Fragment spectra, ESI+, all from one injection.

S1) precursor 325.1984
81.0700(66%)[C6H9+] 93.0699(68%)[C7H9+] 95.0855(84%)[C7H11+]
99.0441(62%)[C5H7O2+] 99.0804(62%)[C6H11O+] 107.0855(58%)[C8H11+]
109.0648(55%)[C7H9O+] 109.1012(81%)[C8H13+] 123.0804(59%)
137.0962(63%)[C9H13O+] 149.0961(53%)[C10H13O+] 151.0754(100%)[C9H11O2+]
179.1067(74%)[C11H15O2+] 289.1790(77%)[C18H25O3+ (2 H2O lost)]
Annotation: Composition C18H29O5+; not identified further. Observed at 3.5 min.

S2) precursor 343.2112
71.0858(54%)[C5H11+] 81.0700(48%)[C6H9+] 93.0699(52%)[C7H9+]
95.0855(98%)[C7H11+] 99.0440(47%)[C5H7O2+] 99.0804(75%)[C6H11O+]
105.0335(70%)[C7H5O+] 109.1012(92%)[C8H13+] 121.1011(43%)
125.0960(59%) 137.0961(54%)[C9H13O+] 155.1066(59%)[C9H15O2+]
163.0753(100%)[C10H11O2+] 189.1121(62%)[C9H17O4+]
Annotation: Composition C18H31O6+; not identified further. Observed at 3.7 min.

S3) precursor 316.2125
81.0700(23%)[C6H9+] 93.0698(16%)[C7H9+] 95.0855(28%)[C7H11+]
99.0440(26%)[C5H7O2+] 99.0804(14%)[C6H11O+] 105.0335(20%)[C7H5O+]
109.1012(16%)[C8H13+] 119.0855(29%)[C9H11+] 123.0804(44%)
147.0803(14%)[C10H11O+] 149.0597(100%)[C9H9O2+] 150.0631(14%)
165.0910(43%)[C10H13O2+] 183.1016(99%)[C10H15O3+]
Annotation: C16H30NO5+; most likely C16H26O5 as [M+NH4]+. No structure assigned. Observed at 3.4 min.

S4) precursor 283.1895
71.0858(23%)[C5H11+] 81.0700(28%)[C6H9+] 83.0493(18%)[C5H7O+]
93.0699(20%)[C7H9+] 95.0855(48%)[C7H11+] 99.0441(29%)[C5H7O2+]
99.0804(25%)[C6H11O+] 107.0855(83%)[C8H11+] 109.1012(36%)[C8H13+]
125.0961(100%) 143.1067(20%)[C8H15O2+] 151.1119(25%)[C10H15O+]
247.1692(18%)[C16H23O2+ (2 H2O lost)] 265.1797(21%)[C16H25O3+ (H2O lost)]
Annotation: Composition C16H27O4+; not identified further. Observed at 3.4 min.

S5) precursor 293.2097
81.0700(26%)[C6H9+] 93.0699(30%)[C7H9+] 95.0491(25%)[C6H7O+]
95.0855(35%)[C7H11+] 105.0699(24%)[C8H9+] 107.0855(39%)[C8H11+]
109.1012(29%)[C8H13+] 119.0855(27%)[C9H11+] 133.1011(28%)
147.1168(47%)[C11H15+] 149.0962(50%)[C10H13O+] 151.1118(24%)[C10H15O+]
275.2000(100%)[C18H27O2+ (H2O lost)] 293.2101(53%)[C18H29O3+ (precursor)]
Annotation: Composition C18H29O3+; not identified further. Observed at 3.2 min.

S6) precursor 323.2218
71.0858(98%) 81.0700(81%)[C6H9+] 93.0699(76%)[C7H9+]
95.0855(80%)[C7H11+] 99.0804(100%)[C6H11O+] 107.0856(68%)[C8H11+]
109.0648(80%)[C7H9O+] 109.1012(57%)[C8H13+] 121.1011(54%)
125.0961(55%) 139.0753(56%)[C8H11O2+] 151.1119(69%)[C10H15O+]
153.0911(54%)[C9H13O2+] 305.2108(56%)[C19H29O3+ (H2O lost)]
Annotation: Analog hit: FA 18:3;O2 | [M+H-H2O]+ | delta +30.0106 | +CH2O. That gives C19H31O4+. The formula is firmer than the structure. Observed at 3.6 min.

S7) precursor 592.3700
55.0547(15%)[C4H7+] 83.0857(21%)[C6H11+] 97.1012(62%)[C7H13+]
107.0856(22%)[C8H11+] 125.0962(99%) 153.0911(15%)[C9H13O2+]
171.1017(23%)[C9H15O3+] 189.1122(82%)[C9H17O4+] 227.1280(100%)[C12H19O4+]
228.1313(20%) 245.1384(34%)[C12H21O5+] 369.2271(33%)[C20H33O6+]
387.2379(52%)[C20H35O7+] 415.2328(21%)[C21H35O8+]
Annotation: C29H54NO11+; most likely C29H50O11 as [M+NH4]+. No structure assigned. Observed at 3.6 min.

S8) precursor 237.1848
71.0494(46%)[C4H7O+] 81.0700(28%)[C6H9+] 93.0699(17%)[C7H9+]
99.0804(17%)[C6H11O+] 105.0699(18%)[C8H9+] 107.0855(27%)[C8H11+]
109.0648(28%)[C7H9O+] 109.1012(21%)[C8H13+] 127.1117(80%)[C8H15O+]
133.1011(44%) 145.1012(26%) 151.1118(100%)[C10H15O+ (C5H10O lost)]
155.1067(27%)[C9H15O2+ (C6H10 lost)] 237.1848(17%)[C15H25O2+ (precursor)]
Annotation: Composition C15H25O2+; not identified further. Observed at 3.3 min.

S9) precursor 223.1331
71.0494(3%) 95.0491(7%)[C6H7O+] 95.0856(4%)
99.0441(15%)[C5H7O2+] 109.0648(3%) 123.0804(5%)
137.0961(20%)[C9H13O+ (C4H6O2 lost)] 165.0911(100%)[C10H13O2+ (C3H6O lost)] 166.0945(12%)
205.1225(3%) 223.1330(22%)[C13H19O3+ (precursor)]
Annotation: C13H19O3+; most likely C13H18O3 as [M+H]+. No structure assigned. Observed at 3.1 min.
Ranked candidates for C13H18O3 [M+H]+: 2,5,7,8-tetramethyl-3,4-dihydrochromene-2,6-diol, Cc1c(C)c2c(c(C)c1O)CCC(C)(O)O2 10% | other 90%

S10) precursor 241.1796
71.0858(54%)[C5H11+] 81.0700(7%)[C6H9+] 83.0492(10%)[C5H7O+]
83.0856(5%)[C6H11+] 95.0855(7%)[C7H11+] 99.0440(10%)[C5H7O2+]
99.0804(47%)[C6H11O+] 107.0855(62%)[C8H11+] 108.0888(5%)
125.0961(100%) 126.0994(9%) 143.1067(16%)[C8H15O2+ (C6H10O lost)]
181.1585(7%)[C12H21O+ (C2H4O2 lost)] 223.1690(6%)[C14H23O2+ (H2O lost)]
Annotation: C14H25O3+; most likely C14H24O3 as [M+H]+. No structure assigned. Observed at 3.2 min.

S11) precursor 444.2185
59.0496(31%)[C3H7O+] 95.0855(8%)[C7H11+] 99.0440(13%)[C5H7O2+]
105.0335(24%)[C7H5O+] 107.0854(10%)[C8H11+] 123.0804(8%)
125.0961(13%) 145.0495(10%)[C6H9O4+] 149.0597(100%)[C9H9O2+]
150.0631(9%) 159.0652(21%)[C7H11O4+] 163.0753(54%)[C10H11O2+]
193.0859(11%)[C11H13O3+] 227.1274(8%)[C12H19O4+]
Annotation: C21H34NO9+; most likely C21H30O9 as [M+NH4]+. No structure assigned. Likely class: Benzene and substituted derivatives. Observed at 3.2 min.

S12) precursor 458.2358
59.0495(31%)[C3H7O+] 89.0597(10%)[C4H9O2+] 105.0334(24%)[C7H5O+]
115.0389(10%)[C5H7O3+] 117.0909(13%)[C6H13O2+] 125.0960(7%)
127.0753(6%)[C7H11O2+] 149.0597(100%)[C9H9O2+] 150.0631(9%)
159.0652(7%)[C7H11O4+] 163.0753(55%)[C10H11O2+] 173.0809(18%)[C8H13O4+]
193.0858(15%)[C11H13O3+] 227.1277(7%)[C12H19O4+]
Annotation: C22H36NO9+; most likely C22H32O9 as [M+NH4]+. No structure assigned. Observed at 3.4 min.

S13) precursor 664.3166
79.0544(18%)[C6H7+] 83.0492(17%)[C5H7O+] 95.0491(100%)[C6H7O+]
117.0698(18%)[C9H9+] 129.0698(22%)[C10H9+] 141.0698(23%)[C11H9+]
143.0857(22%)[C11H11+] 157.1012(16%)[C12H13+] 169.1011(83%)[C13H13+]
185.1324(40%)[C14H17+] 209.1326(22%)[C16H17+] 227.1435(100%)[C16H19O+]
228.1467(18%) 287.1636(40%)[C18H23O3+]
Annotation: C30H50NO15+; most likely C30H46O15 as [M+NH4]+. No structure assigned. Observed at 3.3 min.

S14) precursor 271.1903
55.0547(4%) 59.0496(100%)[C3H7O+] 69.0702(6%)[C5H9+]
81.0700(11%)[C6H9+] 83.0856(5%)[C6H11+] 85.0648(5%)[C5H9O+]
91.0542(8%)[C7H7+] 93.0699(28%)[C7H9+] 95.0491(4%)
95.0855(7%)[C7H11+] 97.1011(4%) 107.0855(5%)[C8H11+]
109.1012(4%)[C8H13+] 111.0804(6%)[C7H11O+]
Annotation: C15H27O4+; most likely C15H26O4 as [M+H]+. No structure assigned. Observed at 3.1 min.

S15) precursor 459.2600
59.0496(30%)[C3H7O+] 81.0700(25%)[C6H9+] 93.0699(27%)[C7H9+]
95.0855(29%)[C7H11+] 97.1012(28%)[C7H13+] 99.0440(32%)[C5H7O2+]
107.0855(37%)[C8H11+] 109.1012(34%)[C8H13+] 125.0961(59%)
133.1011(60%) 149.0597(33%)[C9H9O2+] 151.1117(44%)[C10H15O+]
227.1279(71%)[C12H19O4+] 253.1433(100%)[C14H21O4+]
Annotation: Composition C23H39O9+; not identified further. Observed at 3.3 min.

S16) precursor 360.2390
55.0547(54%)[C4H7+] 59.0496(88%)[C3H7O+] 81.0700(73%)[C6H9+]
83.0492(82%)[C5H7O+] 93.0698(57%)[C7H9+] 95.0855(100%)[C7H11+]
99.0440(58%)[C5H7O2+] 107.0855(76%)[C8H11+] 109.0648(64%)[C7H9O+]
109.1011(52%)[C8H13+] 123.0803(50%) 125.0960(83%)
133.1011(50%) 163.0753(52%)[C10H11O2+]
Annotation: C18H34NO6+; most likely C18H30O6 as [M+NH4]+. No structure assigned. Observed at 3.3 min.

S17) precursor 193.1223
81.0337(100%)[C5H5O+] 91.0543(37%)[C7H7+] 93.0699(56%)[C7H9+]
95.0491(55%)[C6H7O+ (C6H10O lost)] 105.0699(55%)[C8H9+ (C4H8O2 lost)] 107.0855(57%)[C8H11+ (C4H6O2 lost)]
119.0856(53%)[C9H11+ (C3H6O2 lost)] 133.1012(99%) 135.0441(48%)[C8H7O2+ (C4H10 lost)]
135.1168(83%)[C10H15+ (C2H2O2 lost)] 147.1169(62%)[C11H15+ (CH2O2 lost)] 175.1119(40%)[C12H15O+ (H2O lost)]
175.1482(45%) 193.1224(70%)[C12H17O2+ (precursor)]
Annotation: Composition C12H17O2+; not identified further. Observed at 3.1 min.

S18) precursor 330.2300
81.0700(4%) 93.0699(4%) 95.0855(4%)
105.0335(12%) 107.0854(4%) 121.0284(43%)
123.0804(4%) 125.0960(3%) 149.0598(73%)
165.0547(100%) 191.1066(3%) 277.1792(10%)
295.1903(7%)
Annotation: Unknown. Observed at 3.2 min.

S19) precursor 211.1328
81.0336(100%)[C5H5O+] 81.0700(28%)[C6H9+] 83.0492(34%)[C5H7O+]
83.0856(45%)[C6H11+] 91.0542(23%)[C7H7+] 95.0491(42%)[C6H7O+]
105.0335(33%)[C7H5O+] 119.0855(25%)[C9H11+ (C3H8O3 lost)] 133.1011(23%)
149.0598(54%)[C9H9O2+ (C3H10O lost)] 157.1013(23%)[C12H13+ (3 H2O lost)] 175.1118(28%)[C12H15O+ (2 H2O lost)]
193.1223(53%)[C12H17O2+ (H2O lost)] 211.1329(26%)[C12H19O3+ (precursor)]
Annotation: Composition C12H19O3+; not identified further. Observed at 3.1 min.

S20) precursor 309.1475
105.0699(24%)[C8H9+] 107.0491(66%)[C7H7O+] 133.0648(66%)[C9H9O+]
137.0597(82%)[C8H9O2+] 147.0441(25%)[C9H7O2+] 147.0804(27%)[C10H11O+]
161.0598(51%)[C10H9O2+] 162.0676(80%)[C10H10O2+•] 163.0751(22%)[C10H11O2+]
185.0961(27%)[C13H13O+] 229.0859(24%)[C14H13O3+ (C6H8 lost)] 235.0754(55%)[C16H11O2+ (C4H10O lost)]
267.1011(26%)[C17H15O3+ (C3H6 lost)] 309.1474(100%)[C20H21O3+ (precursor)]
Annotation: Composition C20H21O3+; not identified further. Observed at 3.4 min.

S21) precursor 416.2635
85.0648(26%)[C5H9O+] 93.0699(25%)[C7H9+] 95.0855(22%)[C7H11+]
99.0440(100%)[C5H7O2+] 101.0597(35%)[C5H9O2+] 107.0855(22%)[C8H11+]
109.1012(21%)[C8H13+] 113.0596(26%)[C6H9O2+] 125.0960(37%)
133.1011(40%) 147.1167(22%)[C11H15+] 175.1116(44%)[C12H15O+]
193.1222(60%)[C12H17O2+] 211.1329(80%)[C12H19O3+]
Annotation: C21H38NO7+; most likely C21H34O7 as [M+NH4]+. No structure assigned. Observed at 3.2 min.

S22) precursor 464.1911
89.0597(19%)[C4H9O2+] 105.0335(13%)[C7H5O+] 149.0235(49%)[C8H5O3+]
149.0598(100%)[C9H9O2+] 150.0267(4%) 150.0631(9%)
193.0860(19%)[C11H13O3+]
Annotation: C23H30NO9+; most likely C23H26O9 as [M+NH4]+. No structure assigned. Likely class: Benzene and substituted derivatives. Observed at 3.2 min.
Ranked candidates for C23H26O9 [M+NH4]+: O=C(OCCOCCOC(=O)c1ccccc1C(=O)OCCOCCO)c1ccccc1 (in silico) 23% | other 77%

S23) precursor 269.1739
57.0703(47%)[C4H9+] 67.0545(67%)[C5H7+] 71.0858(35%)[C5H11+]
79.0544(37%)[C6H7+] 81.0700(100%)[C6H9+] 93.0699(88%)[C7H9+]
95.0855(54%)[C7H11+] 99.0804(40%)[C6H11O+] 107.0855(52%)[C8H11+]
121.1011(42%) 127.1117(45%)[C8H15O+] 149.1325(55%)[C11H17+]
159.1170(62%)[C12H15+] 269.1742(59%)[C15H25O4+ (precursor)]
Annotation: Composition C15H25O4+; not identified further. Observed at 3.5 min.

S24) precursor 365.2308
81.0701(16%)[C6H9+] 93.0699(16%)[C7H9+] 95.0855(18%)[C7H11+]
99.0440(14%)[C5H7O2+] 99.0804(12%)[C6H11O+] 107.0855(17%)[C8H11+]
109.0648(12%)[C7H9O+] 109.1013(15%)[C8H13+] 119.0855(11%)[C9H11+]
123.0417(12%) 123.0805(17%) 125.0961(12%)
127.1118(13%)[C8H15O+] 365.2303(100%)[C21H33O5+ (precursor)]
Annotation: Ion formula probably C21H33O5+. Observed at 3.4 min.

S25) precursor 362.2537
59.0496(97%)[C3H7O+] 81.0700(70%)[C6H9+] 85.0649(51%)[C5H9O+]
93.0699(61%)[C7H9+] 95.0855(82%)[C7H11+] 97.1012(48%)[C7H13+]
107.0855(62%)[C8H11+] 109.1012(70%)[C8H13+] 121.1012(53%)
123.0804(50%) 125.0961(100%) 133.1012(47%)
155.1066(56%)[C9H15O2+] 291.1953(68%)[C18H27O3+ (H9NO3 lost)]
Annotation: C18H36NO6+; most likely C18H32O6 as [M+NH4]+. No structure assigned. Observed at 3.1 min.

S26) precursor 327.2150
71.0858(37%)[C5H11+] 81.0700(56%)[C6H9+] 93.0699(64%)[C7H9+]
95.0855(63%)[C7H11+] 99.0441(50%)[C5H7O2+] 99.0805(46%)[C6H11O+]
107.0855(79%)[C8H11+] 109.1012(45%)[C8H13+] 111.0804(37%)[C7H11O+]
121.1012(40%) 123.0804(67%) 125.0961(100%)
155.1067(44%)[C9H15O2+] 291.1944(78%)[C18H27O3+ (2 H2O lost)]
Annotation: C18H31O5+; most likely C18H30O5 as [M+H]+. No structure assigned. Observed at 3.1 min.

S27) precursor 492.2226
59.0496(36%)[C3H7O+] 89.0598(14%)[C4H9O2+] 105.0335(37%)[C7H5O+]
117.0910(19%)[C6H13O2+] 149.0235(37%)[C8H5O3+] 149.0598(100%)[C9H9O2+]
150.0632(9%) 163.0754(94%)[C10H11O2+] 164.0788(10%)
193.0860(19%)[C11H13O3+]
Annotation: C25H34NO9+; most likely C25H30O9 as [M+NH4]+. No structure assigned. Likely class: Benzene and substituted derivatives. Observed at 3.6 min.

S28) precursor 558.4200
57.0340(6%)[C3H5O+] 59.0496(100%)[C3H7O+] 99.0805(3%)
107.0855(5%)[C8H11+] 109.1012(4%) 115.0754(4%)[C6H11O2+]
117.0910(39%)[C6H13O2+] 123.0805(3%) 125.0961(9%)
127.1118(4%)[C8H15O+] 143.1066(7%)[C8H15O2+] 175.1330(15%)[C9H19O3+]
233.1745(4%)[C12H25O4+] 447.3467(4%)
Annotation: [M+NH4]+ of C27H56O10: PPG (9), CC(O)COC(C)COC(C)COC(C)COC(C)COC(C)COC(C)COC(C)COC(C)CO. Likely class: Organooxygen compounds. Observed at 3.3 min.
Ranked candidates for C27H56O10 [M+NH4]+: PPG (9), CC(O)COC(C)COC(C)COC(C)COC(C)COC(C)COC(C)COC(C)COC(C)CO 91% | other 9%

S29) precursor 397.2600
71.0494(46%)[C4H7O+] 81.0700(41%)[C6H9+] 93.0699(47%)[C7H9+]
95.0855(62%)[C7H11+] 99.0440(72%)[C5H7O2+] 107.0855(58%)[C8H11+]
109.0648(43%)[C7H9O+] 109.1011(43%)[C8H13+] 123.0804(55%)
125.0960(63%) 127.1117(100%)[C8H15O+] 149.0962(37%)[C10H13O+]
155.1066(76%)[C9H15O2+] 209.1171(54%)[C12H17O3+]
Annotation: Composition C22H37O6+; not identified further. Another ion of the same compound would help confirm this. Observed at 3.1 min.

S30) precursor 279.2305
67.0545(65%)[C5H7+] 71.0494(31%)[C4H7O+] 81.0700(100%)[C6H9+]
93.0699(49%)[C7H9+] 95.0855(92%)[C7H11+] 99.0440(71%)[C5H7O2+]
107.0855(55%)[C8H11+] 109.0648(67%)[C7H9O+] 109.1012(46%)[C8H13+]
121.1012(54%) 135.1168(39%)[C10H15+] 163.1117(30%)[C11H15O+]
181.1223(38%)[C11H17O2+ (C7H14 lost)] 279.2310(44%)[C18H31O2+ (precursor)]
Annotation: Composition C18H31O2+; not identified further. Observed at 3.6 min.

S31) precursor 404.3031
67.0546(37%)[C5H7+] 81.0700(27%)[C6H9+] 93.0699(21%)[C7H9+]
95.0855(25%)[C7H11+] 107.0855(17%)[C8H11+] 109.1012(63%)[C8H13+]
119.0856(15%)[C9H11+] 121.1012(13%) 125.0960(18%)
155.1066(18%)[C9H15O2+] 163.0754(13%)[C10H11O2+] 173.1176(33%)[C9H17O3+]
229.1434(100%)[C12H21O4+] 351.2539(12%)[C21H35O4+ (2 H2O + NH3 lost)]
Annotation: C21H42NO6+; most likely C21H38O6 as [M+NH4]+. No structure assigned. Observed at 3.5 min.

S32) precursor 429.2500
69.0701(24%)[C5H9+] 81.0700(38%)[C6H9+] 83.0856(25%)[C6H11+]
93.0699(31%)[C7H9+] 97.1012(81%)[C7H13+] 107.0855(35%)[C8H11+]
121.1012(59%) 125.0961(100%) 139.1117(67%)[C9H15O+]
189.1122(45%)[C9H17O4+] 203.1276(45%)[C10H19O4+] 227.1278(30%)[C12H19O4+]
241.1432(30%)[C13H21O4+] 429.2488(38%)[C22H37O8+ (precursor)]
Annotation: Composition C22H37O8+; not identified further. Observed at 3.2 min.

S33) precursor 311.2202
71.0858(60%)[C5H11+] 81.0700(37%)[C6H9+] 93.0699(39%)[C7H9+]
95.0855(53%)[C7H11+] 99.0804(57%)[C6H11O+] 107.0855(36%)[C8H11+]
109.1012(50%)[C8H13+] 125.0962(37%) 137.0961(36%)[C9H13O+]
139.1117(52%) 151.1118(49%)[C10H15O+] 155.1067(39%)[C9H15O2+]
275.2001(41%)[C18H27O2+ (2 H2O lost)] 293.2105(100%)[C18H29O3+ (H2O lost)]
Annotation: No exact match. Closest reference: 8-hydroxy-8-(3-octyloxiran-2-yl)octanoic acid, CCCCCCCCC1OC1C(O)CCCCCCC(=O)O ([M+H-H2O]+ 297.2424), shifted by +13.9793 (+O -H2). Ion formula C18H31O4+. The formula is firmer than the structure. Observed at 3.1 min.

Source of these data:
Organism: Homo sapiens
Mass spectrometer: Q Exactive
Method: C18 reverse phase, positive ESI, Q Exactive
Material: oral cavity swab
Extract: ethanol-water (9:1)
Time: day 7
